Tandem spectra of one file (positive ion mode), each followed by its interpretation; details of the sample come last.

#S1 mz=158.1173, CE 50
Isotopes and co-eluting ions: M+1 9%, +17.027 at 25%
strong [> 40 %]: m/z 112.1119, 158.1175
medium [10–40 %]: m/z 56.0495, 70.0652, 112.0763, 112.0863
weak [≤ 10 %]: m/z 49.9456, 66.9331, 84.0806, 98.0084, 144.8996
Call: Likely formula C8H15NO2 ([M+H]+, ion C8H16NO2+). Likely class: Carboxylic acids and derivatives. RT 13.9 min.
Annotated peaks: 56.0495 C3H6N+ | 70.0652 C4H8N+ | 84.0806 C5H10N+ | 112.0763 C6H10NO+ | 112.1119 C7H14N+ | 158.1175 C8H16NO2+ precursor

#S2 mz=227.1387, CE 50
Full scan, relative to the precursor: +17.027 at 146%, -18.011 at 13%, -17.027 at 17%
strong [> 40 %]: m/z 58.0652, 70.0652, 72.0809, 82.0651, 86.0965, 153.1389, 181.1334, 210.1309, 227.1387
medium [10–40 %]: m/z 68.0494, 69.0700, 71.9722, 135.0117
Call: Likely formula C11H18N2O3 ([M+H]+, ion C11H19N2O3+). Likely class: Carboxylic acids and derivatives. RT 13.9 min.
Annotated peaks: 58.0652 C3H8N+ | 68.0494 C4H6N+ | 69.0700 C5H9+ | 70.0652 C4H8N+ | 72.0809 C4H10N+ | 82.0651 C5H8N+ | 86.0965 C5H12N+ | 153.1389 C9H17N2+ | 181.1334 C10H17N2O+ | 227.1387 C11H19N2O3+ precursor
Possible structures for C11H18N2O3 [M+H]+ (probability): cyclo(L-Leu-L-4-Hyp), CC(C)CC1NC(=O)C2CC(O)CN2C1=O: 12% | CC(C)CC1NC(=O)C2C(O)CCN2C1=O: 10% | CCC(C)C1NC(=O)C2C(O)CCN2C1=O: 7% | CCC(C)C1NC(=O)C2CCC(O)N2C1=O: 4% | Staphyloamide A, CCC(C)C1NC(=O)C2(O)CCCN2C1=O: 4% | other: 63%

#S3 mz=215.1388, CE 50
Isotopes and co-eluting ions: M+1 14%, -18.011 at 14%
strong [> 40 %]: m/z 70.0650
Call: [M+H]+ of C10H18N2O3. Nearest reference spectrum H-Pro-Val-OH, CC(C)C(NC(=O)C1CCCN1)C(=O)O; the fit is partial, so an isomer is as likely. Compound class: Organic acids and derivatives / Carboxylic acids and derivatives. RT 13.9 min.
Annotated peaks: 70.0650 C4H8N+

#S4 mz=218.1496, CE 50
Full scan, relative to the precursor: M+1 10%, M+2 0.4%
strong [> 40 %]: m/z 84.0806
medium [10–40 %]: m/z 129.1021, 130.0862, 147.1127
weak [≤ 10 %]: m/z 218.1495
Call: Composition C9H20N3O3+; not identified further. Likely class: Carboxylic acids and derivatives. RT 13.9 min.
Annotated peaks: 84.0806 C5H10N+ | 129.1021 C6H13N2O+ | 130.0862 C6H12NO2+ | 147.1127 C6H15N2O2+ | 218.1495 C9H20N3O3+ precursor

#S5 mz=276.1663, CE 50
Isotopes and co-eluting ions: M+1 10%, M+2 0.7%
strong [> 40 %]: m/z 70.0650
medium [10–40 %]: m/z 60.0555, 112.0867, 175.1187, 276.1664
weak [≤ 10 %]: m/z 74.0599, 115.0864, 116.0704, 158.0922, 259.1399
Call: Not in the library, but it fragments like Valylarginine (CC(C)C(N)C(=O)NC(CCCN=C(N)N)C(=O)O) offset by +1.9793 = +O -CH2. Likely C10H21N5O4, observed as [M+H]+. The formula is firmer than the structure. RT 13.9 min.
Annotated peaks: 70.0650 C4H8N+ | 74.0599 C3H8NO+ | 112.0867 C5H10N3+ | 115.0864 C5H11N2O+ | 116.0704 C5H10NO2+ | 158.0922 C6H12N3O2+ | 175.1187 C6H15N4O2+ | 259.1399 C10H19N4O4+ | 276.1664 C10H22N5O4+ precursor

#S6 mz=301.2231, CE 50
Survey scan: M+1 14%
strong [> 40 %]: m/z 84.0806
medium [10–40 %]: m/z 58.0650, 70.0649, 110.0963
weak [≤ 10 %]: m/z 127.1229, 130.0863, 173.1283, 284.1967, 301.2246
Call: Likely formula C14H28N4O3 ([M+H]+, ion C14H29N4O3+). Likely class: Carboxylic acids and derivatives. RT 13.9 min.
Annotated peaks: 58.0650 C3H8N+ | 70.0649 C4H8N+ | 84.0806 C5H10N+ | 110.0963 C7H12N+ | 127.1229 C7H15N2+ | 130.0863 C6H12NO2+ | 173.1283 C8H17N2O2+ | 284.1967 C14H26N3O3+ | 301.2246 C14H29N4O3+ precursor

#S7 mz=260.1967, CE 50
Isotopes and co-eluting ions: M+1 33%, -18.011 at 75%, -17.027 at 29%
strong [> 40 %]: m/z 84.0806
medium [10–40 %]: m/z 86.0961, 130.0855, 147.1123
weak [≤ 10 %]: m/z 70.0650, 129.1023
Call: C12H25N3O3, seen as [M+H]+. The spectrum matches H-Lys-Leu-OH, CC(C)CC(NC(=O)C(N)CCCCN)C(=O)O (MSI level 2). Could also be isoleucyl-lysine (CCC(C)C(N)C(=O)NC(CCCCN)C(=O)O). Belongs to Organic acids and derivatives > Carboxylic acids and derivatives. RT 13.9 min.
Annotated peaks: 84.0806 C5H10N+ | 86.0961 C5H12N+ | 129.1023 C6H13N2O+ | 130.0855 C6H12NO2+ | 147.1123 C6H15N2O2+

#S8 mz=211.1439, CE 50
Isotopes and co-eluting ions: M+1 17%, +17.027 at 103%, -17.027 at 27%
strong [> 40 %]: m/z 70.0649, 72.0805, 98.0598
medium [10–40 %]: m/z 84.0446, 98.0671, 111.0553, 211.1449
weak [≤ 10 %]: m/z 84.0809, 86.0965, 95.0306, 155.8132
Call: Composition C11H19N2O2+; not identified further. Likely class: Carboxylic acids and derivatives. Possibly formed in the source. RT 13.9 min.
Annotated peaks: 70.0649 C4H8N+ | 72.0805 C4H10N+ | 84.0446 C4H6NO+ | 84.0809 C5H10N+ | 86.0965 C5H12N+ | 98.0598 C5H8NO+ | 111.0553 C5H7N2O+ | 211.1449 C11H19N2O2+ precursor

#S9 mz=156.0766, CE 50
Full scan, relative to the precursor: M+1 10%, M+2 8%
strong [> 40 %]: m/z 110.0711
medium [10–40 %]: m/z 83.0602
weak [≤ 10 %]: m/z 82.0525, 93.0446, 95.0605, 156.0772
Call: histidine, C6H9N3O2, [M+H]+, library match (level 2). SMILES NC(Cc1cnc[nH]1)C(=O)O. (Carboxylic acids and derivatives). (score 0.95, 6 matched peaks). RT 13.9 min.
Annotated peaks: 83.0602 C4H7N2+ (*Cc1cnc[nH]1) | 93.0446 C5H5N2+ | 95.0605 C5H7N2+ | 110.0711 C5H8N3+ histidine immonium | 156.0772 C6H10N3O2+ precursor

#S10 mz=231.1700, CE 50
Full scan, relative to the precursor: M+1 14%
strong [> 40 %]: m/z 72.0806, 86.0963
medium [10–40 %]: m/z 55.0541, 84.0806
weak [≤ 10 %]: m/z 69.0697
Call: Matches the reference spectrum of ValylIsoleucine. Formula C11H22N2O3, ion [M+H]+, structure CCC(C)C(NC(=O)C(N)C(C)C)C(=O)O. Regioisomers cannot be ruled out by MS2. Class: Carboxylic acids and derivatives. RT 13.9 min.
Annotated peaks: 55.0541 C4H7+ | 72.0806 C4H10N+ | 84.0806 C5H10N+ | 86.0963 C5H12N+

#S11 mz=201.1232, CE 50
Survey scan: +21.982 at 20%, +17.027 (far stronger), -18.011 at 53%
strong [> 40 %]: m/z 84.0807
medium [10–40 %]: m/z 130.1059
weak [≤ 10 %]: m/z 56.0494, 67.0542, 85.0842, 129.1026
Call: Composition C9H17N2O3+; not identified further. Likely class: Carboxylic acids and derivatives. RT 13.9 min.
Annotated peaks: 56.0494 C3H6N+ | 67.0542 C5H7+ | 84.0807 C5H10N+ | 129.1026 C6H13N2O+

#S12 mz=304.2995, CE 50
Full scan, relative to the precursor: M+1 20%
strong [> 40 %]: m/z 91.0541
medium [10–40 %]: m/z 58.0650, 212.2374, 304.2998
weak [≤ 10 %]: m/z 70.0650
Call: Composition C21H38N+; not identified further. Likely class: Benzene and substituted derivatives. RT 13.9 min.
Annotated peaks: 58.0650 C3H8N+ | 70.0650 C4H8N+ | 91.0541 C7H7+ | 212.2374 C14H30N+ | 304.2998 C21H38N+ precursor

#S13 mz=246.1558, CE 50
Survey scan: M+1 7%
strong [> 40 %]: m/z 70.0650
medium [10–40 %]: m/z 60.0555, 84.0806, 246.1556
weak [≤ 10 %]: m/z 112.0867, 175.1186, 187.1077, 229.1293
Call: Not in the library, but it fragments like 2-(2-amino-5-carbamimidamidopentanamido)-3-methylpentanoic acid (CCC(C)C(NC(=O)C(N)CCCN=C(N)N)C(=O)O) offset by -42.0470 = -C3H6. Likely C9H19N5O3, observed as [M+H]+. Treat the relationship as a lead only. RT 13.9 min.
Annotated peaks: 70.0650 C4H8N+ | 84.0806 C5H10N+ | 112.0867 C5H10N3+ | 175.1186 C6H15N4O2+ | 187.1077 C8H15N2O3+ | 229.1293 C9H17N4O3+ | 246.1556 C9H20N5O3+ precursor

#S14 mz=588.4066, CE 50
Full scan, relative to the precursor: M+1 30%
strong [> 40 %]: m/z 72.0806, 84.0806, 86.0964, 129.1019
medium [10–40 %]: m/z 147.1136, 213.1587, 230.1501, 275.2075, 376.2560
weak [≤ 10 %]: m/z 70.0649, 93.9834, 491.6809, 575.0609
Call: Likely formula C27H53N7O7 ([M+H]+, ion C27H54N7O7+). Likely class: Polypeptides. RT 13.9 min.
Annotated peaks: 70.0649 C4H8N+ | 72.0806 C4H10N+ | 84.0806 C5H10N+ | 86.0964 C5H12N+ | 129.1019 C6H13N2O+ | 147.1136 C6H15N2O2+ | 213.1587 C11H21N2O2+ | 230.1501 C10H20N3O3+ | 275.2075 C12H27N4O3+
Possible structures for C27H53N7O7 [M+H]+ (probability): CCC(C)C(NC(=O)C(N)C(C)C)C(=O)NC(C(=O)NC(CCCCN)C(=O)NC(CCCCN)C(=O)O)C(C)O (in silico): 15% | other: 85%

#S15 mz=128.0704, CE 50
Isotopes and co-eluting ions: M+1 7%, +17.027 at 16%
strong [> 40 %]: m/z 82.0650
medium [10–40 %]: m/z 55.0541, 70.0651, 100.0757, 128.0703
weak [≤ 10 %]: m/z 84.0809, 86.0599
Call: Composition C6H10NO2+; not identified further. RT 13.9 min.
Annotated peaks: 55.0541 C4H7+ | 70.0651 C4H8N+ | 82.0650 C5H8N+ | 84.0809 C5H10N+ | 86.0599 C4H8NO+ | 100.0757 C5H10NO+ | 128.0703 C6H10NO2+ precursor

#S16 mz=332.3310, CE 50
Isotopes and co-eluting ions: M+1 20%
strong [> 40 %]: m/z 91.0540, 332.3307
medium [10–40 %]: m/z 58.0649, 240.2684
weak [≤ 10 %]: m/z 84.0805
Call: Composition C23H42N+; not identified further. Likely class: Benzene and substituted derivatives. RT 13.9 min.
Annotated peaks: 58.0649 C3H8N+ | 84.0805 C5H10N+ | 91.0540 C7H7+ | 240.2684 C16H34N+ | 332.3307 C23H42N+ precursor

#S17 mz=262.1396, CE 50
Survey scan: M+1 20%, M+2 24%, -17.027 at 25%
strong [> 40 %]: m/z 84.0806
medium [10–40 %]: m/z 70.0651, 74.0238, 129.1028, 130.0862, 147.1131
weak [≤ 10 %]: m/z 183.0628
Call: Likely formula C10H19N3O5 ([M+H]+, ion C10H20N3O5+). Likely class: Carboxylic acids and derivatives. RT 13.9 min.
Annotated peaks: 70.0651 C4H8N+ | 74.0238 C2H4NO2+ | 84.0806 C5H10N+ | 129.1028 C6H13N2O+ | 130.0862 C6H12NO2+ | 147.1131 C6H15N2O2+
Possible structures for C10H19N3O5 [M+H]+ (probability): Aspartylysine, NCCCCC(NC(=O)CC(N)C(=O)O)C(=O)O: 48% | Alpha-Aspartyl-lysine, NCCCCC(NC(=O)C(N)CC(=O)O)C(=O)O: 3% | other: 49%

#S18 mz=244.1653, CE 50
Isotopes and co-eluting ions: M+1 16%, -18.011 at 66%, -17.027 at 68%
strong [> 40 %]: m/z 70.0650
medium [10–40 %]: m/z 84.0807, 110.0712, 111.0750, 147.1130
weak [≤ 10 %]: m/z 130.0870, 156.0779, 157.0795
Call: Likely formula C11H21N3O3 ([M+H]+, ion C11H22N3O3+). Likely class: Carboxylic acids and derivatives. RT 13.9 min.
Annotated peaks: 70.0650 C4H8N+ | 84.0807 C5H10N+ | 110.0712 C5H8N3+ | 130.0870 C6H12NO2+ | 147.1130 C6H15N2O2+
Possible structures for C11H21N3O3 [M+H]+ (probability): Lysylproline, NCCCCC(N)C(=O)N1CCCC1C(=O)O: 16% | prolyllysine, NCCCCC(NC(=O)C1CCCN1)C(=O)O: 14% | other: 70%

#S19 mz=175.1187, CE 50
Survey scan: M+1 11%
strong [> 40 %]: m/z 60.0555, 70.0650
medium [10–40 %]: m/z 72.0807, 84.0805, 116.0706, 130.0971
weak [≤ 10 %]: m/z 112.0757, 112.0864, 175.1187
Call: Neutral formula C6H14N4O2 ([M+H]+); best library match Arginine, SMILES C(=N)(N)NCCCC(N)C(=O)O. Regioisomers cannot be ruled out by MS2. Belongs to Organic acids and derivatives > Carboxylic acids and derivatives. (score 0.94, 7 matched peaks). RT 13.9 min.
Annotated peaks: 70.0650 C4H8N+ | 72.0807 C4H10N+ | 112.0864 C5H10N3+ | 116.0706 C5H10NO2+ (*CCCC(N)C(=O)O) | 130.0971 C5H12N3O+ | 175.1187 C6H15N4O2+ precursor

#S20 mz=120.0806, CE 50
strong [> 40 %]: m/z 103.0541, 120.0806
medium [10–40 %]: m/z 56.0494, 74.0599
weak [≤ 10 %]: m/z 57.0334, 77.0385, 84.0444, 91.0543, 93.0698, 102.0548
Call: Composition C8H10N+; not identified further. Possibly formed in the source. RT 13.9 min.
Annotated peaks: 56.0494 C3H6N+ | 77.0385 C6H5+ | 91.0543 C7H7+ | 93.0698 C7H9+ | 103.0541 C8H7+ | 120.0806 C8H10N+ precursor

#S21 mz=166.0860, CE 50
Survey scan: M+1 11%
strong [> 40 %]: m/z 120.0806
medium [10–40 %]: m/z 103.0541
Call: Level 2: Phenylalanine | C9H11NO2 | [M+H]+ | NC(Cc1ccccc1)C(=O)O. Class: Carboxylic acids and derivatives. RT 13.9 min.
Annotated peaks: 103.0541 C8H7+ | 120.0806 C8H10N+

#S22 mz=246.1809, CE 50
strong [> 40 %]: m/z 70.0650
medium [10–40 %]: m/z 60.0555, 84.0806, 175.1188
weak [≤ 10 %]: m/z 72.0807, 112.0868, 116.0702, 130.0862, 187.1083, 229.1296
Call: Composition C11H24N3O3+; not identified further. Likely class: Carboxylic acids and derivatives. RT 13.9 min.
Annotated peaks: 70.0650 C4H8N+ | 72.0807 C4H10N+ | 84.0806 C5H10N+ | 112.0868 C5H10N3+ | 116.0702 C5H10NO2+ | 130.0862 C6H12NO2+ | 187.1083 C8H15N2O3+

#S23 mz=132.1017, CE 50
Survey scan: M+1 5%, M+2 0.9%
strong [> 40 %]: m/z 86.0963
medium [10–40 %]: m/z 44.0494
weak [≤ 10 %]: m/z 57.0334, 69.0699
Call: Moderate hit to Leucine, CC(C)CC(N)C(=O)O; C6H13NO2 as [M+H]+. The formula is firmer than the structure. Ambiguous: Norleucine (CCCCC(N)C(=O)O) fits too. (Carboxylic acids and derivatives). RT 13.9 min.
Annotated peaks: 44.0494 C2H6N+ | 69.0699 C5H9+ | 86.0963 C5H12N+

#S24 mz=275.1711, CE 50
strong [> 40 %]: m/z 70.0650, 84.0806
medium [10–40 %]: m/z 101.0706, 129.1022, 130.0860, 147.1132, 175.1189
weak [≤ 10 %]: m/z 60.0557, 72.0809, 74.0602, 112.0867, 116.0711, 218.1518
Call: Likely formula C11H22N4O4 ([M+H]+, ion C11H23N4O4+). RT 13.9 min.
Annotated peaks: 70.0650 C4H8N+ | 72.0809 C4H10N+ | 74.0602 C3H8NO+ | 84.0806 C5H10N+ | 101.0706 C4H9N2O+ | 112.0867 C5H10N3+ | 116.0711 C5H10NO2+ | 129.1022 C6H13N2O+ | 130.0860 C6H12NO2+ | 147.1132 C6H15N2O2+ | 175.1189 C6H15N4O2+
Possible structures for C11H22N4O4 [M+H]+ (probability): glycylalanyllysine, CC(NC(=O)CN)C(=O)NC(CCCCN)C(=O)O: 31% | other: 69%

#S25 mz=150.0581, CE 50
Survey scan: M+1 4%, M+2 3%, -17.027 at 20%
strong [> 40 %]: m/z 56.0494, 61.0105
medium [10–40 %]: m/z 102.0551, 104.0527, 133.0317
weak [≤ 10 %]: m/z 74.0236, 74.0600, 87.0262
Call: C5H11NO2S, seen as [M+H]+. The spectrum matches Methionine, CSCCC(N)C(=O)O (MSI level 2). Class: Organic acids and derivatives / Carboxylic acids and derivatives. RT 13.9 min.
Annotated peaks: 56.0494 C3H6N+ | 61.0105 C2H5S+ | 74.0236 C2H4NO2+ | 74.0600 C3H8NO+ | 87.0262 C4H7S+ | 102.0551 C4H8NO2+ | 104.0527 C4H10NS+ | 133.0317 C5H9O2S+

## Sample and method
Species: Escherichia coli
MS platform: Thermo Orbitrap Exploris 240
Run details: time: 2 h; dose: 4x MIC; strain: clinical isolate; material: culture supernatant
Study: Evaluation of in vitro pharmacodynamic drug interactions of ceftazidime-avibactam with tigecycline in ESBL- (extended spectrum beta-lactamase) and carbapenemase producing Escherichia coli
